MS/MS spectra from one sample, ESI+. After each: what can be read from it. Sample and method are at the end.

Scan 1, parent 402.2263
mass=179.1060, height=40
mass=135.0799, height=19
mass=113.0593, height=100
C23H32NO5+; most likely C23H28O5 as [M+NH4]+. No structure assigned. Estimated probability 0.99. Retention 5.0 min.
Structure candidates for C23H28O5 [M+NH4]+, most likely first: C=C(C)C(=O)OCCOc1ccc(C(C)(C)c2ccc(OCCO)cc2)cc1 (in silico): 20%; not listed: 80%
Peak formulas, by exact mass: 113.0593 C6H9O2+; 135.0799 C9H11O+; 179.1060 C11H15O2+

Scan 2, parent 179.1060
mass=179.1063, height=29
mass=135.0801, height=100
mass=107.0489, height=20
Composition C11H15O2+; not identified further. May be an in-source fragment. Estimated probability 0.99. Retention 4.9 min.
Peak formulas, by exact mass: 107.0489 C7H7O+ (C4H8O lost); 135.0801 C9H11O+ (C2H4O lost); 179.1063 C11H15O2+ precursor

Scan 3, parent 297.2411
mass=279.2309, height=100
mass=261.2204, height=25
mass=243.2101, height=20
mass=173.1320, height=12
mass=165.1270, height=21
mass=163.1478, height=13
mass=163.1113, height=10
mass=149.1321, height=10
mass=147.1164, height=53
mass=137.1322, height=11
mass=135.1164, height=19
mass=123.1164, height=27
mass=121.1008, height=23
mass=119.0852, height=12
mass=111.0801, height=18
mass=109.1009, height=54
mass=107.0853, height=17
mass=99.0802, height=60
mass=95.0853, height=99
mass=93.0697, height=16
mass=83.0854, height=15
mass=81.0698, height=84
Composition C18H33O3+; not identified further. Estimated probability 1.00. Retention 5.5 min.
Peak formulas, by exact mass: 81.0698 C6H9+; 83.0854 C6H11+; 93.0697 C7H9+; 95.0853 C7H11+; 99.0802 C6H11O+; 107.0853 C8H11+; 109.1009 C8H13+; 111.0801 C7H11O+; 119.0852 C9H11+; 121.1008 C9H13+; 123.1164 C9H15+; 135.1164 C10H15+; 137.1322 C10H17+; 147.1164 C11H15+; 149.1321 C11H17+; 163.1113 C11H15O+; 163.1478 C12H19+; 165.1270 C11H17O+; 243.2101 C18H27+ (3 H2O lost); 261.2204 C18H29O+ (2 H2O lost); 279.2309 C18H31O2+ (H2O lost)

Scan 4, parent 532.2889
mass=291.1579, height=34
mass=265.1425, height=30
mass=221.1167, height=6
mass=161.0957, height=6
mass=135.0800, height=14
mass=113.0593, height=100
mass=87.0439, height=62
C29H42NO8+; most likely C29H38O8 as [M+NH4]+. No structure assigned. Class: Benzene and substituted derivatives. Estimated probability 0.99. Retention 5.5 min.
Structure candidates for C29H38O8 [M+NH4]+, most likely first: C=C(C)C(=O)OCCOCCOc1ccc(C(C)(C)c2ccc(OCCOCCOC(C)=O)cc2)cc1 (in silico): 22%; not listed: 78%
Peak formulas, by exact mass: 87.0439 C4H7O2+; 113.0593 C6H9O2+; 135.0800 C9H11O+; 161.0957 C11H13O+; 221.1167 C13H17O3+; 265.1425 C15H21O4+; 291.1579 C17H23O4+

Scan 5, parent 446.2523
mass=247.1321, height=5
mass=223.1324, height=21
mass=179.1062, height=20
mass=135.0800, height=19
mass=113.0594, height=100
C25H36NO6+; most likely C25H32O6 as [M+NH4]+. No structure assigned. Class: Benzene and substituted derivatives. Estimated probability 0.99. Retention 5.0 min.
Structure candidates for C25H32O6 [M+NH4]+, most likely first: C=C(C)C(=O)OCCOCCOc1ccc(C(C)(C)c2ccc(OCCO)cc2)cc1: 46%; not listed: 54%
Peak formulas, by exact mass: 113.0594 C6H9O2+; 135.0800 C9H11O+; 179.1062 C11H15O2+; 223.1324 C13H19O3+; 247.1321 C15H19O3+

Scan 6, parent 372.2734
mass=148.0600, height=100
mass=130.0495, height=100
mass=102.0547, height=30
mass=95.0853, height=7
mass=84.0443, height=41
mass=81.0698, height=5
C20H38NO5+; most likely C20H37NO5 as [M+H]+. No structure assigned. Estimated probability 1.00. Retention 5.3 min.
Structure candidates for C20H37NO5 [M+H]+, most likely first: 2-(pentadecanoylamino)pentanedioic acid, CCCCCCCCCCCCCCC(=O)NC(CCC(=O)O)C(=O)O (in silico): 10%; not listed: 90%
Peak formulas, by exact mass: 81.0698 C6H9+; 84.0443 C4H6NO+; 95.0853 C7H11+; 102.0547 C4H8NO2+; 130.0495 C5H8NO3+; 148.0600 C5H10NO4+

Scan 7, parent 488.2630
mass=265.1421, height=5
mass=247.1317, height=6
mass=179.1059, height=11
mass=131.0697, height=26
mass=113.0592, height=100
C27H38NO7+; most likely C27H34O7 as [M+NH4]+. No structure assigned. Estimated probability 0.98. Retention 5.4 min.
Peak formulas, by exact mass: 113.0592 C6H9O2+; 131.0697 C6H11O3+; 179.1059 C11H15O2+; 247.1317 C15H19O3+; 265.1421 C15H21O4+

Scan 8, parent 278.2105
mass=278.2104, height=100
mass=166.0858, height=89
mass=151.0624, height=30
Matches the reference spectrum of 2-Ethylhexyl 4-(dimethylamino)benzoate. Formula C17H27NO2, ion [M+H]+, structure CCCCC(CC)COC(=O)c1ccc(N(C)C)cc1. The spectrum does not separate it from Terbucarb (CNC(=O)Oc1c(C(C)(C)C)cc(C)cc1C(C)(C)C). Retention 6.4 min.
Peak formulas, by exact mass: 151.0624 C8H9NO2+•; 166.0858 C9H12NO2+; 278.2104 C17H28NO2+ precursor

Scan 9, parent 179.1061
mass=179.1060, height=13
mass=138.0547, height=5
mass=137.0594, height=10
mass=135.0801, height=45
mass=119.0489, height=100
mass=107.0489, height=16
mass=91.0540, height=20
Composition C11H15O2+; not identified further. May be an in-source fragment. Estimated probability 0.99. Retention 5.3 min.
Peak formulas, by exact mass: 91.0540 C7H7+ (C4H8O2 lost); 107.0489 C7H7O+ (C4H8O lost); 119.0489 C8H7O+ (C3H8O lost); 135.0801 C9H11O+ (C2H4O lost); 137.0594 C8H9O2+ (C3H6 lost); 179.1060 C11H15O2+ precursor

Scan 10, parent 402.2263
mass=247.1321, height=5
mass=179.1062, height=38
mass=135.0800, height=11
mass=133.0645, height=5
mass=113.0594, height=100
C23H32NO5+; most likely C23H28O5 as [M+NH4]+. No structure assigned. Estimated probability 0.99. Retention 5.1 min.
Structure candidates for C23H28O5 [M+NH4]+, most likely first: C=C(C)C(=O)OCCOc1ccc(C(C)(C)c2ccc(OCCO)cc2)cc1 (in silico): 20%; not listed: 80%
Peak formulas, by exact mass: 113.0594 C6H9O2+; 133.0645 C9H9O+; 135.0800 C9H11O+; 179.1062 C11H15O2+; 247.1321 C15H19O3+

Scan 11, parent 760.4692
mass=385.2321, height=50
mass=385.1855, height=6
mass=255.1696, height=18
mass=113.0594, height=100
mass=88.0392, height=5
Unknown. Retention 5.3 min.

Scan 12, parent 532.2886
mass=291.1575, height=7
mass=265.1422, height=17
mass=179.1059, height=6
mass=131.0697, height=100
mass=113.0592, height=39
C29H42NO8+; most likely C29H38O8 as [M+NH4]+. No structure assigned. Estimated probability 0.94. Retention 5.3 min.
Peak formulas, by exact mass: 113.0592 C6H9O2+; 131.0697 C6H11O3+; 179.1059 C11H15O2+; 265.1422 C15H21O4+; 291.1575 C17H23O4+

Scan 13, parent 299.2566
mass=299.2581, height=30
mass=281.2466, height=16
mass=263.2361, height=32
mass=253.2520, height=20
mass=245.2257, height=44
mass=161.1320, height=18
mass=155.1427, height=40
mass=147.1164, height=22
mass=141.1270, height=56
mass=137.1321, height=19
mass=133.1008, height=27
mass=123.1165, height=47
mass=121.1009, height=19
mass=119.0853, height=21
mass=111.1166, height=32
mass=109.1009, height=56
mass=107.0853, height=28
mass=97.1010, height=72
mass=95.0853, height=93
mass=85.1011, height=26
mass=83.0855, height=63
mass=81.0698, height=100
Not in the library, but it fragments like FA 18:2 offset by +18.0106 = +H2O. That gives C18H35O3+. Suggests water added: a hydrated form, or a less dehydrated ion of the same compound. The formula is firmer than the structure. Retention 5.8 min.
Peak formulas, by exact mass: 81.0698 C6H9+; 83.0855 C6H11+; 85.1011 C6H13+; 95.0853 C7H11+; 97.1010 C7H13+; 107.0853 C8H11+; 109.1009 C8H13+; 111.1166 C8H15+; 119.0853 C9H11+; 121.1009 C9H13+; 123.1165 C9H15+; 133.1008 C10H13+; 137.1321 C10H17+; 141.1270 C9H17O+; 147.1164 C11H15+; 155.1427 C10H19O+; 161.1320 C12H17+; 245.2257 C18H29+ (3 H2O lost); 263.2361 C18H31O+ (2 H2O lost); 281.2466 C18H33O2+ (H2O lost); 299.2581 C18H35O3+ precursor

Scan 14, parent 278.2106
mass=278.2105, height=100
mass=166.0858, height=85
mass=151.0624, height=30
Level 2: 2-Ethylhexyl 4-(dimethylamino)benzoate | C17H27NO2 | [M+H]+ | CCCCC(CC)COC(=O)c1ccc(N(C)C)cc1 Ambiguous: Terbucarb (CNC(=O)Oc1c(C(C)(C)C)cc(C)cc1C(C)(C)C) fits too. Retention 6.5 min.
Peak formulas, by exact mass: 151.0624 C8H9NO2+•; 166.0858 C9H12NO2+; 278.2105 C17H28NO2+ precursor

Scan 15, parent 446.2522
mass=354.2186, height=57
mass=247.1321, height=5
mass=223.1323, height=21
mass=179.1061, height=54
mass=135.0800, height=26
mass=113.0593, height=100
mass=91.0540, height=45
C25H36NO6+; most likely C25H32O6 as [M+NH4]+. No structure assigned. Estimated probability 0.95. Retention 5.2 min.
Structure candidates for C25H32O6 [M+NH4]+, most likely first: C=C(C)C(=O)OCCOCCOc1ccc(C(C)(C)c2ccc(OCCO)cc2)cc1: 46%; not listed: 54%
Peak formulas, by exact mass: 91.0540 C7H7+; 113.0593 C6H9O2+; 135.0800 C9H11O+; 179.1061 C11H15O2+; 223.1323 C13H19O3+; 247.1321 C15H19O3+; 354.2186 C23H30O3+•

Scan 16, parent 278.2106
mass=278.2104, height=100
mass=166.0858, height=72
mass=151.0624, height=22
[M+H]+ of C17H27NO2: 2-Ethylhexyl 4-(dimethylamino)benzoate, CCCCC(CC)COC(=O)c1ccc(N(C)C)cc1. Estimated probability 0.93. Retention 6.6 min.
Structure candidates for C17H27NO2 [M+H]+, most likely first: 2-Ethylhexyl 4-(dimethylamino)benzoate, CCCCC(CC)COC(=O)c1ccc(N(C)C)cc1: 93%; not listed: 7%
Peak formulas, by exact mass: 151.0624 C8H9NO2+•; 166.0858 C9H12NO2+; 278.2104 C17H28NO2+ precursor

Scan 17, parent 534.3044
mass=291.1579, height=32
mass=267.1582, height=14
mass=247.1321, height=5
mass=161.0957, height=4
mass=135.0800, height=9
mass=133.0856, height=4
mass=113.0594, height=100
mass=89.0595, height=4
C29H44NO8+; most likely C29H40O8 as [M+NH4]+. No structure assigned. Class: Benzene and substituted derivatives. Estimated probability 0.96. Retention 5.0 min.
Structure candidates for C29H40O8 [M+NH4]+, most likely first: C=C(C)C(=O)OCCOCCOc1ccc(C(C)(C)c2ccc(OCCOCCOCCO)cc2)cc1 (in silico): 21%; not listed: 79%
Peak formulas, by exact mass: 113.0594 C6H9O2+; 135.0800 C9H11O+; 161.0957 C11H13O+; 247.1321 C15H19O3+; 267.1582 C15H23O4+; 291.1579 C17H23O4+

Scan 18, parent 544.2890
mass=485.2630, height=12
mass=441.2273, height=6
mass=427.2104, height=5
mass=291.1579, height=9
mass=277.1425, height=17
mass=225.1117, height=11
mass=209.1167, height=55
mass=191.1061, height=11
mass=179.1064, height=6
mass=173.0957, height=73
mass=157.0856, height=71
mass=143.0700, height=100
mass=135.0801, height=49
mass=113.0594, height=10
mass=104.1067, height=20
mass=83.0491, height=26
C30H42NO8+; most likely C30H38O8 as [M+NH4]+. No structure assigned. Class: Benzene and substituted derivatives. Estimated probability 0.99. Retention 5.2 min.
Structure candidates for C30H38O8 [M+NH4]+, most likely first: C=C(C)C(=O)OCC(O)COc1ccc(C(C)(C)c2ccc(OCC(O)COC(=O)C(=C)CC)cc2)cc1 (in silico): 13%; not listed: 87%
Peak formulas, by exact mass: 83.0491 C5H7O+; 113.0594 C6H9O2+; 135.0801 C9H11O+; 143.0700 C7H11O3+; 157.0856 C8H13O3+; 173.0957 C12H13O+; 179.1064 C11H15O2+; 191.1061 C12H15O2+; 209.1167 C12H17O3+; 225.1117 C12H17O4+; 277.1425 C16H21O4+; 291.1579 C17H23O4+; 427.2104 C25H31O6+; 441.2273 C26H33O6+

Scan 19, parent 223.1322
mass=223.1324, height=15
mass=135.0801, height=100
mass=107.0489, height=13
Composition C13H19O3+; not identified further. Estimated probability 1.00. Retention 5.0 min.
Peak formulas, by exact mass: 107.0489 C7H7O+; 135.0801 C9H11O+ (C4H8O2 lost); 223.1324 C13H19O3+ precursor

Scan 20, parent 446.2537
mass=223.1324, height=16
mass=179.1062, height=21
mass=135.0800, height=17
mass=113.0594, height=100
C25H36NO6+; most likely C25H32O6 as [M+NH4]+. No structure assigned. Estimated probability 0.99. Retention 5.1 min.
Structure candidates for C25H32O6 [M+NH4]+, most likely first: C=C(C)C(=O)OCCOCCOc1ccc(C(C)(C)c2ccc(OCCO)cc2)cc1: 46%; not listed: 54%
Peak formulas, by exact mass: 113.0594 C6H9O2+; 135.0800 C9H11O+; 179.1062 C11H15O2+; 223.1324 C13H19O3+

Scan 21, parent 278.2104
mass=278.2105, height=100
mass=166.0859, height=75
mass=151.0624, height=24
C17H27NO2, seen as [M+H]+. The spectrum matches 2-Ethylhexyl 4-(dimethylamino)benzoate, c1cc(N(C)C)ccc1C(=O)OCC(CC)CCCC (MSI level 2). The spectrum does not separate it from Terbucarb (CNC(=O)Oc1c(C(C)(C)C)cc(C)cc1C(C)(C)C). Retention 6.7 min.
Peak formulas, by exact mass: 151.0624 C8H9NO2+•; 166.0859 C9H12NO2+; 278.2105 C17H28NO2+ precursor

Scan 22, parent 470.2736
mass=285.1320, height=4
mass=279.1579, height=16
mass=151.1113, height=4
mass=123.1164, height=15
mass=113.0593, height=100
C24H40NO8+; most likely C24H36O8 as [M+NH4]+. No structure assigned. Estimated probability 0.92. Retention 5.5 min.
Peak formulas, by exact mass: 113.0593 C6H9O2+; 123.1164 C9H15+; 151.1113 C10H15O+; 279.1579 C16H23O4+; 285.1320 C14H21O6+

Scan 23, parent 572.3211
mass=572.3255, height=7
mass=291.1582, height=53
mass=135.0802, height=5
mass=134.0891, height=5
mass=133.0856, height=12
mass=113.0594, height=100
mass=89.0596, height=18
C32H46NO8+; most likely C32H42O8 as [M+NH4]+. No structure assigned. Class: Benzene and substituted derivatives. Estimated probability 0.95. Retention 6.0 min.
Peak formulas, by exact mass: 113.0594 C6H9O2+; 135.0802 C9H11O+; 291.1582 C17H23O4+; 572.3255 C32H46NO8+ precursor

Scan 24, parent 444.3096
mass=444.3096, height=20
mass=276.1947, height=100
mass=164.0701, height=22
Composition C27H42NO4+; not identified further. Estimated probability 0.97. Retention 6.7 min.
Peak formulas, by exact mass: 164.0701 C9H10NO2+; 276.1947 C17H26NO2+; 444.3096 C27H42NO4+ precursor

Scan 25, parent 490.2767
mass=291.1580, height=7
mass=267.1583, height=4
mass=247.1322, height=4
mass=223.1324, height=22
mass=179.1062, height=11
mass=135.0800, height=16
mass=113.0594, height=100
C27H40NO7+; most likely C27H36O7 as [M+NH4]+. No structure assigned. Estimated probability 0.94. Retention 5.0 min.
Peak formulas, by exact mass: 113.0594 C6H9O2+; 135.0800 C9H11O+; 179.1062 C11H15O2+; 223.1324 C13H19O3+; 247.1322 C15H19O3+; 267.1583 C15H23O4+; 291.1580 C17H23O4+

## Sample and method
Organism: Homo sapiens
Mass spectrometer: Q Exactive
Study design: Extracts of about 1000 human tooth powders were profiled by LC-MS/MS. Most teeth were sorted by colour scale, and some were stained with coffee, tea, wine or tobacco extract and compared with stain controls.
Run details: clinical group: no disease reported; extract: methanol-water (1:1); material: tooth powder; method: C18 reverse phase, ESI positive, Q Exactive
Project: phase2 1000 teeth
Keywords: Teeth, Stains
